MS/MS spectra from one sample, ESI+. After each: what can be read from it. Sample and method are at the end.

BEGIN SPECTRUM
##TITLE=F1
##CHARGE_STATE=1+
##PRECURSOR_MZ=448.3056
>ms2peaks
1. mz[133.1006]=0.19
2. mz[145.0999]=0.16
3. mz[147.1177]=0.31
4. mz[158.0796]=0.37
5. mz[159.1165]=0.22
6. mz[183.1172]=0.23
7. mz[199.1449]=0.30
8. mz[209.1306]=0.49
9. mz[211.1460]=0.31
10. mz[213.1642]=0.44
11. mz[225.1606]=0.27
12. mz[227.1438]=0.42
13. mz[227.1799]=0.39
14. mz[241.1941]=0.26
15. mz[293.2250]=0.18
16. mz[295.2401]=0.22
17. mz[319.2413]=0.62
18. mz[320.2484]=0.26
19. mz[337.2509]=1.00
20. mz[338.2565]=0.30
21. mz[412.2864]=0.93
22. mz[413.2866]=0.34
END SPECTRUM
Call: C26H43NO6, seen as [M+H-H2O]+. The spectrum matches glycocholic acid, CC(CCC(=O)NCC(=O)O)C1CCC2C3C(O)CC4CC(O)CCC4(C)C3CC(O)C12C (MSI level 2). Elutes at 269 s.
Annotated peaks: m/z 133.1006 C10H13+; m/z 159.1165 C12H15+; m/z 183.1172 C14H15+; m/z 213.1642 C16H21+; m/z 227.1799 C17H23+; m/z 241.1941 C18H25+; m/z 319.2413 C24H31+; m/z 320.2484 C24H32+•; m/z 337.2509 C24H33O+

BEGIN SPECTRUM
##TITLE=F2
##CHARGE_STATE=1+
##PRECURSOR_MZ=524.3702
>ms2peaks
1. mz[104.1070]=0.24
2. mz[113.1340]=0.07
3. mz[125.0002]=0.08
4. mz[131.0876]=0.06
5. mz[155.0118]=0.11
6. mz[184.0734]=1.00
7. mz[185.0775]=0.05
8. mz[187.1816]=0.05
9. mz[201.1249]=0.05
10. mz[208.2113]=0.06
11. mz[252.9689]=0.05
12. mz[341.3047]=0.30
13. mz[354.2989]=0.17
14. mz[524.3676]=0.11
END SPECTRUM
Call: Fragments are those of a lysophosphatidylcholine. Mass fits LPC 18:0, C26H54NO7P, as [M+H]+. Branching and the place of the chain on the backbone are not determined. Elutes at 384 s.
Annotated peaks: m/z 104.1070 C5H14NO+; m/z 125.0002 C2H6O4P+; m/z 184.0734 C5H15NO4P+; m/z 341.3047 C21H41O3+; m/z 354.2989 C21H40NO3+; m/z 524.3676 precursor

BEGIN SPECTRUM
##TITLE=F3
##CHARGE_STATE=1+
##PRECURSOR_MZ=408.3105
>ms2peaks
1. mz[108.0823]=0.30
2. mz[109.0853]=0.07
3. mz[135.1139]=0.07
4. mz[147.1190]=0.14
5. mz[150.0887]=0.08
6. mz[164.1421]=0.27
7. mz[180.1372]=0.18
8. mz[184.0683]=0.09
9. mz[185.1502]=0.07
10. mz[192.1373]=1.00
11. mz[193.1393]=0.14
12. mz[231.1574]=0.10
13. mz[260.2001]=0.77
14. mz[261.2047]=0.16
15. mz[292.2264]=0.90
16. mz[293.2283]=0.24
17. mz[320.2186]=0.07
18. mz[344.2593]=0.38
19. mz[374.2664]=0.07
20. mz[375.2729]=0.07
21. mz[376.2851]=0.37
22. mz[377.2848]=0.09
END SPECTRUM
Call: Composition C24H42NO4+; not identified further. Estimated probability 0.97. Elutes at 432 s.
Annotated peaks: m/z 180.1372 C11H18NO+; m/z 192.1373 C12H18NO+; m/z 260.2001 C17H26NO+; m/z 292.2264 C18H30NO2+; m/z 376.2851 C23H38NO3+
Ranked candidates: 7alpha-hydroxy-3-oxo-5beta-cholan-24-oate, CC(CCC(=O)O)C1CCC2C3C(O)CC4CC(=O)CCC4(C)C3CCC12C as [M+NH4]+ 0.06; Mirabilene A isonitrile, [C-]#[N+]C(C)CC=C(C)C=C(C)C(CC(CC(CC(CC=C)OC)OC)OC)OC as [M+H]+ 0.03; 3a,7k-chenodeoxy-cholic-acid, CC(CCC(=O)O)C1CCC2C3C(=O)CC4CC(O)CCC4(C)C3CCC12C as [M+NH4]+ 0.03; not listed 0.88

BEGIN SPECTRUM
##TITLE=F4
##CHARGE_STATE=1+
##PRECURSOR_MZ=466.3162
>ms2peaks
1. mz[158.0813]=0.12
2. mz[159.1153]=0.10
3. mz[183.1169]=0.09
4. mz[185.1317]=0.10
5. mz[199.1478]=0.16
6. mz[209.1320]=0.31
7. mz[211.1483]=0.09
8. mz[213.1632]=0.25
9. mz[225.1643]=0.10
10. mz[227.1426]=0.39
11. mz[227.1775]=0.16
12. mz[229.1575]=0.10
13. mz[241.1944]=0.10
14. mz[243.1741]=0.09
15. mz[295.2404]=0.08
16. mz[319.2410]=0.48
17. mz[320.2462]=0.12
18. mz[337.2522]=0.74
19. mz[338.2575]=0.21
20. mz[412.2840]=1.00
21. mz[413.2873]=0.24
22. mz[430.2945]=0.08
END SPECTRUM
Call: Level 3: C26H43NO6 | [M+H]+ | glycocholic acid or isomer | CC(CCC(=O)NCC(=O)O)C1CCC2C3C(O)CC4CC(O)CCC4(C)C3CC(O)C12C Alternative with the same formula: glycohyocholic acid (CC(CCC(=O)NCC(=O)O)C1CCC2C3C(O)C(O)C4CC(O)CCC4(C)C3CCC12C). Class: Steroids and steroid derivatives. Elutes at 268 s.
Annotated peaks: m/z 158.0813 C7H12NO3+; m/z 183.1169 C14H15+; m/z 185.1317 C14H17+; m/z 199.1478 C15H19+; m/z 209.1320 C16H17+; m/z 211.1483 C16H19+; m/z 213.1632 C16H21+; m/z 225.1643 C17H21+; m/z 227.1426 C16H19O+; m/z 229.1575 C16H21O+; m/z 241.1944 C18H25+; m/z 243.1741 C17H23O+; m/z 319.2410 C24H31+; m/z 337.2522 C24H33O+; m/z 412.2840 C26H38NO3+

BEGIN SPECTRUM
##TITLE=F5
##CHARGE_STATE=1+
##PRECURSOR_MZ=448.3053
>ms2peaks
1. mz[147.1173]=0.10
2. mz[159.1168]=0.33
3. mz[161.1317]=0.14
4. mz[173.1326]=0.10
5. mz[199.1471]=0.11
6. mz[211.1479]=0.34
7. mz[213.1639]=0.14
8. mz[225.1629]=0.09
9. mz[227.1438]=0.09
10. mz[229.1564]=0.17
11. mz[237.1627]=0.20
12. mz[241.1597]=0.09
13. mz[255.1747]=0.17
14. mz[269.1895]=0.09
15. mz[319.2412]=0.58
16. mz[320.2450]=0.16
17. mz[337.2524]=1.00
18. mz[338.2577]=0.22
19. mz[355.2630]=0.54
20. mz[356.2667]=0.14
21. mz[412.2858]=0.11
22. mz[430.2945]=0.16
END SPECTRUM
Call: Composition C26H42NO5+; not identified further. Class: Steroids and steroid derivatives. Estimated probability 1.00. Elutes at 283 s.
Annotated peaks: m/z 147.1173 C11H15+; m/z 159.1168 C12H15+; m/z 161.1317 C12H17+; m/z 173.1326 C13H17+; m/z 199.1471 C15H19+; m/z 211.1479 C16H19+; m/z 213.1639 C16H21+; m/z 225.1629 C17H21+; m/z 237.1627 C18H21+; m/z 255.1747 C18H23O+; m/z 269.1895 C19H25O+; m/z 319.2412 C24H31+; m/z 337.2524 C24H33O+; m/z 355.2630 C24H35O2+; m/z 430.2945 C26H40NO4+

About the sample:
Species named by the depositors: Chordata
MS platform: maXis
Extract: methanol (100%)
Health: no disease reported
Material: feces (bile acid extract)
Animal group: fish
Method: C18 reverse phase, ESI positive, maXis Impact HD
Study: TEST Bile Acids
Keywords: Bile Acids
